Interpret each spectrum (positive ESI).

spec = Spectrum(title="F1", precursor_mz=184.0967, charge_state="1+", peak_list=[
    (69.0336,4,"C4H5O+"),
    (70.0655,4,"C4H8N+"),
    (81.0334,17,"C5H5O+"),
    (87.0441,38,"C4H7O2+ (C5H7NO lost)"),
    (89.0419,5),
    (95.0490,15,"C6H7O+ (C3H7NO2 lost)"),
    (98.0600,100,"C5H8NO+ (C4H6O2 lost)"),
    (99.0439,5,"C5H7O2+ (C4H7NO lost)"),
    (109.0648,5,"C7H9O+ (C2H5NO2 lost)"),
    (123.0804,10,"C8H11O+ (CH3NO2 lost)"),
    (124.0755,5,"C7H10NO+ (C2H4O2 lost)"),
    (126.0911,21,"C7H12NO+ (C2H2O2 lost)"),
    (137.0594,5,"C8H9O2+ (CH5NO lost)"),
    (138.0549,4,"C7H8NO2+ (C2H6O lost)"),
    (138.0912,43,"C8H12NO+ (CH2O2 lost)"),
    (139.0865,12),
    (166.0861,79,"C9H12NO2+ (H2O lost)"),
    (184.0966,35,"C9H14NO3+ (precursor)")
])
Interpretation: Composition C9H14NO3+; not identified further. Confidence 1.00. tR 0.7 min.
Structure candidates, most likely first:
4-(4-oxopentanoylamino)butanoic acid, CC(=O)CCC(=O)NCCCC(=O)O as [M+H-H2O]+: 31%
4-(pent-4-ynoylamino)butanoic acid, C#CCCC(=O)NCCCC(=O)O as [M+H]+: 6%
other: 63%

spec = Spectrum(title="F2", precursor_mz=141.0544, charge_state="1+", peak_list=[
    (67.0545,27,"C5H7+ (C2H2O3 lost)"),
    (67.9352,11),
    (69.0702,17,"C5H9+ (C2O3 lost)"),
    (71.0494,46,"C4H7O+ (C3H2O2 lost)"),
    (72.9373,33),
    (74.0967,51),
    (90.9476,19),
    (95.0491,97,"C6H7O+ (CH2O2 lost)"),
    (95.0854,24),
    (97.0648,54,"C6H9O+ (CO2 lost)"),
    (99.0440,80,"C5H7O2+ (C2H2O lost)"),
    (109.0285,10,"C6H5O2+ (CH4O lost)"),
    (113.0596,44,"C6H9O2+ (CO lost)"),
    (113.9636,31),
    (116.9656,19),
    (123.0441,21,"C7H7O2+ (H2O lost)"),
    (131.9742,15),
    (141.0547,100,"C7H9O3+ (precursor)")
])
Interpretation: Composition C7H9O3+; not identified further. Confidence 0.99. tR 0.7 min.

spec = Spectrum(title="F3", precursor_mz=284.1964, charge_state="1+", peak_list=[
    (81.0447,26,"C4H5N2+"),
    (84.0807,4),
    (86.0960,3),
    (107.0601,20,"C6H7N2+"),
    (124.0869,30,"C6H10N3+"),
    (125.0705,31,"C6H9N2O+"),
    (142.0976,31,"C6H12N3O+"),
    (189.1605,3),
    (248.1762,21,"C14H22N3O+ (2 H2O lost)"),
    (266.1400,6),
    (266.1859,100,"C14H24N3O2+ (H2O lost)"),
    (267.1677,5),
    (284.1967,59,"C14H26N3O3+ (precursor)")
])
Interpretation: Likely formula C14H25N3O3 ([M+H]+, ion C14H26N3O3+). Confidence 0.99. tR 0.7 min.
Structure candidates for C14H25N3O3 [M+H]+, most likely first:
CCCCCC(O)CC(=O)NC(CO)Cc1cnc[nH]1 (in silico): 7%
CCC(O)CCCCC(=O)NC(CO)Cc1cnc[nH]1 (in silico): 3%
O=C(CCCCCCCO)NC(CO)Cc1cnc[nH]1 (in silico): 3%
other: 87%

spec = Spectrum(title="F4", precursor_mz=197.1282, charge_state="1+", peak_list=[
    (95.0603,9,"C5H7N2+"),
    (112.0865,4),
    (137.0595,5,"C8H9O2+ (C2H8N2 lost)"),
    (140.0453,33),
    (151.0386,4),
    (151.1227,17,"C9H15N2+ (CH2O2 lost)"),
    (158.0563,6),
    (179.1178,100,"C10H15N2O+ (H2O lost)"),
    (180.1208,4),
    (197.1283,75,"C10H17N2O2+ (precursor)")
])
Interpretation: Composition C10H17N2O2+; not identified further. Confidence 0.90. tR 0.7 min.

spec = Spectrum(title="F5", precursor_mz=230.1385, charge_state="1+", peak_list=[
    (70.0654,18,"C4H8N+"),
    (86.0965,8,"C5H12N+"),
    (116.0705,6,"C5H10NO2+"),
    (166.1225,24,"C10H16NO+ (CH2O2 + H2O lost)"),
    (167.0706,13,"C9H11O3+ (C2H9NO lost)"),
    (184.0432,6),
    (184.1331,100,"C10H18NO2+ (CH2O2 lost)"),
    (215.0941,14),
    (230.1390,74,"C11H20NO4+ (precursor)")
])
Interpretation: Likely formula C11H19NO4 ([M+H]+, ion C11H20NO4+). Likely class: Carboxylic acids and derivatives. Confidence 0.94. tR 0.8 min.
Structure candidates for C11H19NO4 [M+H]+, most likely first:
1-(5-carboxypentyl)pyrrolidine-2-carboxylic acid, O=C(O)CCCCCN1CCCC1C(=O)O: 24%
CC(C)CC(C(=O)O)N1CCCC1C(=O)O: 13%
O=C(O)CCCC(NC1CCCC1)C(=O)O: 5%
C=CCCCNC(CCCC(=O)O)C(=O)O (in silico): 3%
other: 55%

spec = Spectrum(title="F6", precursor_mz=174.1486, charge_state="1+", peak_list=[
    (86.0602,65,"C4H8NO+ (C5H12O lost)"),
    (87.0440,100,"C4H7O2+ (C5H13N lost)"),
    (88.1120,22,"C5H14N+ (C4H6O2 lost)"),
    (105.9548,5),
    (156.1385,10,"C9H18NO+ (H2O lost)"),
    (174.1487,97,"C9H20NO2+ (precursor)")
])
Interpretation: Likely formula C9H19NO2 ([M+H]+, ion C9H20NO2+). Likely class: Carboxylic acids and derivatives. Confidence 0.99. tR 0.9 min.
Structure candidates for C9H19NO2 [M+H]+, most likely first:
4-(pentylamino)butanoic acid, CCCCCNCCCC(=O)O: 31%
4-(3-methylbutylamino)butanoic acid, CC(C)CCNCCCC(=O)O: 5%
other: 64%

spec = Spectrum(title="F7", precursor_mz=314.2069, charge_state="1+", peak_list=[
    (50.9428,2),
    (95.0604,10,"C5H7N2+"),
    (110.0714,49,"C5H8N3+"),
    (112.0867,4,"C5H10N3+"),
    (156.0767,21,"C6H10N3O2+"),
    (170.1177,4,"C9H16NO2+"),
    (199.1184,2),
    (200.8249,3),
    (252.2831,3),
    (253.2315,3),
    (257.0998,4),
    (268.2014,40,"C14H26N3O2+ (CH2O2 lost)"),
    (281.0760,3),
    (284.9358,3),
    (314.2067,100,"C15H28N3O4+ (precursor)")
])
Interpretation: Composition C15H28N3O4+; not identified further. Confidence 0.99. tR 1.0 min.

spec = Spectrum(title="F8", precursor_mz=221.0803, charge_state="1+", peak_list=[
    (73.9048,17),
    (79.0951,17),
    (123.0460,18),
    (151.0755,31,"C9H11O2+ (C3H2O2 lost)"),
    (161.0603,77,"C10H9O2+ (C2H4O2 lost)"),
    (175.0743,31,"C11H11O2+ (CH2O2 lost)"),
    (179.0702,100,"C10H11O3+ (C2H2O lost)"),
    (187.0035,22),
    (205.0603,47),
    (206.0697,25)
])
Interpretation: Composition C12H13O4+; not identified further. Confidence 0.97. tR 1.1 min.

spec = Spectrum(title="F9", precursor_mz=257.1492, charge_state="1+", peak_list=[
    (83.0602,6,"C4H7N2+"),
    (83.0856,15,"C6H11+"),
    (84.0444,35,"C4H6NO+"),
    (101.0709,14,"C4H9N2O+"),
    (111.0802,100,"C7H11O+"),
    (128.1071,11,"C7H14NO+"),
    (129.0660,44,"C5H9N2O2+"),
    (130.0498,87,"C5H8NO3+"),
    (140.0682,37),
    (147.0761,49,"C5H11N2O3+")
])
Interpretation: Likely formula C12H20N2O4 ([M+H]+, ion C12H21N2O4+). Likely class: Carboxylic acids and derivatives. Confidence 0.73. tR 1.3 min.
Structure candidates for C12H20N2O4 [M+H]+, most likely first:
N(2)-[(2E)-3-methylhex-2-enoyl]-glutamine, CCCC(C)=CC(=O)NC(CCC(N)=O)C(=O)O: 17%
5-amino-2-(hept-2-enoylamino)-5-oxopentanoic acid, CCCCC=CC(=O)NC(CCC(N)=O)C(=O)O (in silico): 6%
other: 77%

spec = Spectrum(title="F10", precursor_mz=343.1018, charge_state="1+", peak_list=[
    (69.0339,4),
    (81.0338,15,"C5H5O+"),
    (85.0284,6,"C4H5O2+"),
    (99.0442,4,"C5H7O2+"),
    (109.0286,6,"C6H5O2+"),
    (149.1590,3),
    (181.0495,100,"C9H9O4+"),
    (325.0907,8,"C15H17O8+ (H2O lost)")
])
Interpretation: Composition C15H19O9+; not identified further. Likely class: Tannins. Confidence 1.00. tR 1.6 min.

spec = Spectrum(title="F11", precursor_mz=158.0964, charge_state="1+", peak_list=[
    (55.9348,2),
    (70.0654,5,"C4H8N+ (C7H4 lost)"),
    (90.9476,1),
    (97.0075,5),
    (97.0649,2),
    (102.0914,2),
    (106.9919,5),
    (117.0572,1),
    (117.0701,1),
    (125.0027,11),
    (128.9503,2),
    (130.0654,4,"C9H8N+ (C2H4 lost)"),
    (131.0853,4,"C10H11+ (HCN lost)"),
    (134.9969,1),
    (143.0731,32,"C10H9N+•"),
    (158.0965,100,"C11H12N+ (precursor)")
])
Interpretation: Composition C11H12N+; not identified further. May be an in-source fragment. Confidence 0.95. tR 1.8 min.

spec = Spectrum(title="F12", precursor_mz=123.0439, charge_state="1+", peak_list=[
    (51.0234,1),
    (53.0391,4,"C4H5+ (C3H2O2 lost)"),
    (55.0182,1,"C3H3O+ (C4H4O lost)"),
    (55.9347,1),
    (67.0546,15,"C5H7+ (C2O2 lost)"),
    (72.9373,8),
    (77.0388,1,"C6H5+ (CH2O2 lost)"),
    (79.0544,1,"C6H7+ (CO2 lost)"),
    (81.0701,8),
    (90.9477,3),
    (93.0699,2),
    (95.0492,21,"C6H7O+ (CO lost)"),
    (95.0856,9),
    (97.0076,3),
    (105.0335,5,"C7H5O+ (H2O lost)"),
    (105.0703,1),
    (107.0733,1),
    (123.0440,100,"C7H7O2+ (precursor)")
])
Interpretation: Composition C7H7O2+; not identified further. May be an in-source fragment. Confidence 0.92. tR 1.9 min.

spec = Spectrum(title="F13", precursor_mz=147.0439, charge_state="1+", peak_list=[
    (55.9349,2),
    (58.9488,2),
    (88.0960,2),
    (88.9685,5),
    (91.0542,50,"C7H7+ (C2O2 lost)"),
    (92.0494,4),
    (97.0078,3),
    (105.0699,6),
    (110.0597,2),
    (117.0701,4),
    (118.0652,11),
    (119.0492,65,"C8H7O+ (CO lost)"),
    (119.0855,30),
    (128.9509,32),
    (129.0700,3),
    (130.0289,20),
    (147.0441,100,"C9H7O2+ (precursor)")
])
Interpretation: Composition C9H7O2+; not identified further. May be an in-source fragment. Confidence 0.97. tR 1.9 min.

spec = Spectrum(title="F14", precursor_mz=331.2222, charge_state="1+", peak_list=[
    (86.0965,31,"C5H12N+"),
    (90.9362,5),
    (101.0601,7,"C5H9O2+"),
    (168.1384,29,"C10H18NO+"),
    (180.8515,5),
    (186.1491,100,"C10H20NO2+"),
    (331.2224,29,"C16H31N2O5+ (precursor)")
])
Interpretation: Likely formula C16H30N2O5 ([M+H]+, ion C16H31N2O5+). Likely class: Carboxylic acids and derivatives. Confidence 0.97. tR 1.9 min.

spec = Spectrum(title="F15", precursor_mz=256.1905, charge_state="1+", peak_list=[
    (77.0168,1),
    (212.0802,1),
    (220.1705,8,"C14H22NO+ (2 H2O lost)"),
    (238.1798,14,"C14H24NO2+ (H2O lost)"),
    (241.1029,1),
    (256.1909,100,"C14H26NO3+ (precursor)")
])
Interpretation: Composition C14H26NO3+; not identified further. Confidence 0.97. tR 2.1 min.
Structure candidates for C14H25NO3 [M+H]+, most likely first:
C=C(C)C1CCC(C)(O)C([N+]2([O-])CCOCC2)C1: 12%
CCCCCC12CCC(CC(O)C1C(=O)O)N2C: 7%
other: 81%

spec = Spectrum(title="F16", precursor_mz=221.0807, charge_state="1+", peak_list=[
    (85.0284,5,"C4H5O2+"),
    (97.0284,7,"C5H5O2+"),
    (161.0595,6,"C10H9O2+ (C2H4O2 lost)"),
    (163.0753,6,"C10H11O2+ (C2H2O2 lost)"),
    (176.0465,6),
    (177.0542,4,"C10H9O3+ (C2H4O lost)"),
    (191.0337,32,"C10H7O4+ (C2H6 lost)"),
    (205.0501,5,"C11H9O4+ (CH4 lost)"),
    (206.0574,100,"C11H10O4+•"),
    (207.0608,6),
    (221.0807,62,"C12H13O4+ (precursor)")
])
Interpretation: Composition C12H13O4+; not identified further. Confidence 1.00. tR 2.2 min.

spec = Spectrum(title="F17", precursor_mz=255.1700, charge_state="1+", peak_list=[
    (72.0807,1),
    (98.9756,1),
    (153.0547,1,"C8H9O3+"),
    (161.0115,1),
    (167.0704,1,"C9H11O3+ (C4H12N2 lost)"),
    (169.0491,1),
    (185.0806,4),
    (191.1545,5,"C12H19N2+ (CH2O2 + H2O lost)"),
    (195.0637,1),
    (219.1492,23,"C13H19N2O+ (2 H2O lost)"),
    (220.1521,1),
    (223.0553,3),
    (237.1598,22,"C13H21N2O2+ (H2O lost)"),
    (238.1619,1),
    (238.1818,1),
    (255.1702,100,"C13H23N2O3+ (precursor)")
])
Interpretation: Composition C13H23N2O3+; not identified further. Confidence 0.98. tR 2.2 min.
Structure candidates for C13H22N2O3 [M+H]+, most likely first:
O=C(O)CCCCCCCCC(O)c1cnc[nH]1 (in silico): 11%
other: 89%

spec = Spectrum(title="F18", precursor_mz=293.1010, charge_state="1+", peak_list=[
    (85.0285,10,"C4H5O2+"),
    (191.0707,14,"C11H11O3+"),
    (201.0547,7,"C12H9O3+ (C3H8O3 lost)"),
    (206.0578,28,"C11H10O4+•"),
    (209.0806,14,"C11H13O4+ (C4H4O2 lost)"),
    (220.0728,9,"C12H12O4+•"),
    (221.0808,80,"C12H13O4+ (C3H4O2 lost)"),
    (223.0976,9),
    (233.0805,22,"C13H13O4+ (C2H4O2 lost)"),
    (235.0957,9,"C13H15O4+ (C2H2O2 lost)"),
    (247.0966,24,"C14H15O4+ (CH2O2 lost)"),
    (249.0761,30,"C13H13O5+ (C2H4O lost)"),
    (250.0831,10,"C13H14O5+•"),
    (251.0921,10,"C13H15O5+ (C2H2O lost)"),
    (262.0842,25,"C14H14O5+•"),
    (265.1069,10,"C14H17O5+ (CO lost)"),
    (275.0907,35,"C15H15O5+ (H2O lost)"),
    (293.1005,100,"C15H17O6+ (precursor)")
])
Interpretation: Tentative composition C15H17O6+. This ion alone may not settle the call. Confidence 0.69. tR 2.2 min.

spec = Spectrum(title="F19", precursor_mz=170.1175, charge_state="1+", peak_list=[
    (71.0495,10,"C4H7O+ (C5H9NO lost)"),
    (93.0699,9,"C7H9+ (C2H7NO2 lost)"),
    (95.0856,25,"C7H11+ (C2H5NO2 lost)"),
    (96.0444,13,"C5H6NO+ (C4H10O lost)"),
    (96.0808,9,"C6H10N+ (C3H6O2 lost)"),
    (97.0649,11,"C6H9O+ (C3H7NO lost)"),
    (99.0440,37,"C5H7O2+ (C4H9N lost)"),
    (110.0601,33,"C6H8NO+ (C3H8O lost)"),
    (110.0964,28,"C7H12N+ (C2H4O2 lost)"),
    (123.0804,10,"C8H11O+ (CH5NO lost)"),
    (124.0759,15,"C7H10NO+ (C2H6O lost)"),
    (127.0390,10),
    (128.9508,16),
    (138.0914,100,"C8H12NO+ (CH4O lost)"),
    (140.1070,11,"C8H14NO+ (CH2O lost)"),
    (146.9613,12),
    (155.0339,37),
    (170.1175,31,"C9H16NO2+ (precursor)")
])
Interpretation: Composition C9H16NO2+; not identified further. Confidence 0.99. tR 2.2 min.

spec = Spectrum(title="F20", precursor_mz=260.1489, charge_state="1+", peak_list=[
    (57.0340,8,"C3H5O+"),
    (72.0810,27,"C4H10N+"),
    (81.0337,17,"C5H5O+"),
    (81.0700,22,"C6H9+"),
    (87.0443,8,"C4H7O2+"),
    (95.0856,51,"C7H11+"),
    (105.0697,21,"C8H9+"),
    (107.0860,7,"C8H11+"),
    (117.0545,9,"C5H9O3+"),
    (123.0804,100,"C8H11O+"),
    (146.0453,8,"C5H8NO4+"),
    (151.0757,49,"C9H11O2+"),
    (187.0970,8,"C9H15O4+ (C3H7NO lost)"),
    (187.1343,7),
    (189.1123,7,"C9H17O4+ (C3H5NO lost)"),
    (196.1335,19,"C11H18NO2+ (CH2O2 + H2O lost)"),
    (214.1434,10,"C11H20NO3+ (CH2O2 lost)"),
    (242.1747,20)
])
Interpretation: Likely formula C12H21NO5 ([M+H]+, ion C12H22NO5+). Confidence 0.92. tR 2.2 min.

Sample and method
Organism or sample type: Homo sapiens
Mass spectrometer: Q Exactive
Time: visit 1
Material: stool
Extract: ethanol-water (9:1)
Method: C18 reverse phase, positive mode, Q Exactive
Treatment: baseline (normal sleep)
Study: ONR Primary - Stool
Keywords: metabolomics, GNPS, Humans, Sleep
